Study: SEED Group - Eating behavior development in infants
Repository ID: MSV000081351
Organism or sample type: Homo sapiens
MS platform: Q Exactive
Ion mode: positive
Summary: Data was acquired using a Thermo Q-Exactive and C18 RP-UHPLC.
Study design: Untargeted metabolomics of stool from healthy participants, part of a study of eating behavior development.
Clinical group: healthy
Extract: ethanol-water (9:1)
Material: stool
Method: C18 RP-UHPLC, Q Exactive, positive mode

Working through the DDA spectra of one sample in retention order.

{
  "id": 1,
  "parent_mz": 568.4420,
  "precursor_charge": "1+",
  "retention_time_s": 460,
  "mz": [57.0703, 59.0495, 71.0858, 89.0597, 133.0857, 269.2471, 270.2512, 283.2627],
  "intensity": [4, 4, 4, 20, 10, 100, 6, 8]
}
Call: Likely formula C29H58O9 ([M+NH4]+, ion C29H62NO9+). (p = 0.98).
Candidates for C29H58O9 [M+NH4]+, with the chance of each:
CCCCCCCCCCCCCCC(=O)OCCOCCOCCOCCOCCOCCOCCO (in silico): 16%
something else: 84%
Assigned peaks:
283.2627 C18H35O2+
269.2471 C17H33O2+
89.0597 C4H9O2+
71.0858 C5H11+
59.0495 C3H7O+
57.0703 C4H9+

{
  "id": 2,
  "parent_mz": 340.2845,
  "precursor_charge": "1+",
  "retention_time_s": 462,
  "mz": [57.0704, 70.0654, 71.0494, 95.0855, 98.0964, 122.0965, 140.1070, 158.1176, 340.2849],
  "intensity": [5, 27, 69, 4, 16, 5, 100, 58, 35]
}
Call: The ion is C20H38NO3+. (p = 1.00).
Assigned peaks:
340.2849 precursor
158.1176 C8H16NO2+
140.1070 C8H14NO+
122.0965 C8H12N+
98.0964 C6H12N+
95.0855 C7H11+
71.0494 C4H7O+
70.0654 C4H8N+
57.0704 C4H9+

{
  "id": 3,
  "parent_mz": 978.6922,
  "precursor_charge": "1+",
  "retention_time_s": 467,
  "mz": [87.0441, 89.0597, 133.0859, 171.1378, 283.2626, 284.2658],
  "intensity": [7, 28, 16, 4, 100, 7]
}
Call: Likely formula C48H96O18 ([M+NH4]+, ion C48H100NO18+). (p = 0.92).
Candidates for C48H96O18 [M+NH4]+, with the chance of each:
CCCCCCCCCCCCCCCC(=O)OCCOCCOCCOCCOCCOCCOCCOCCOCCOCCOCCOCCOCCOCCOCCOCCO (in silico): 22%
something else: 78%
Assigned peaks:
283.2626 C18H35O2+
171.1378 C10H19O2+
89.0597 C4H9O2+
87.0441 C4H7O2+

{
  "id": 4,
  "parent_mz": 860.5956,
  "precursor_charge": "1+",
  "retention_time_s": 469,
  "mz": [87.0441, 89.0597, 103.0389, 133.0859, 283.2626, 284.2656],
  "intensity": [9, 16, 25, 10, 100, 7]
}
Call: Likely formula C42H82O16 ([M+NH4]+, ion C42H86NO16+). (p = 0.96).
Candidates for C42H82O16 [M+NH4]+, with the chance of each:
CCCCCCCCCCCCCCCC(=O)OCCOCCOCCOCCOCCOCCOCCOCCOCCOCCOCCOCCOCC(=O)O: 30%
something else: 70%
Assigned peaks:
283.2626 C18H35O2+
103.0389 C4H7O3+
89.0597 C4H9O2+
87.0441 C4H7O2+

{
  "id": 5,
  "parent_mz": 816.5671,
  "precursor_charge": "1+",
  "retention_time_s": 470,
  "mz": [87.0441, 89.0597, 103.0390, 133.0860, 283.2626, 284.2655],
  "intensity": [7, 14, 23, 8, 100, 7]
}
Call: Likely formula C40H78O15 ([M+NH4]+, ion C40H82NO15+). (p = 0.96).
Candidates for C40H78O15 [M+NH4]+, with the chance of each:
CCCCCCCCCCCCCCCC(=O)OCCOCCOCCOCCOCCOCCOCCOCCOCCOCCOCCOCC(=O)O: 49%
something else: 51%
Assigned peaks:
283.2626 C18H35O2+
103.0390 C4H7O3+
89.0597 C4H9O2+
87.0441 C4H7O2+
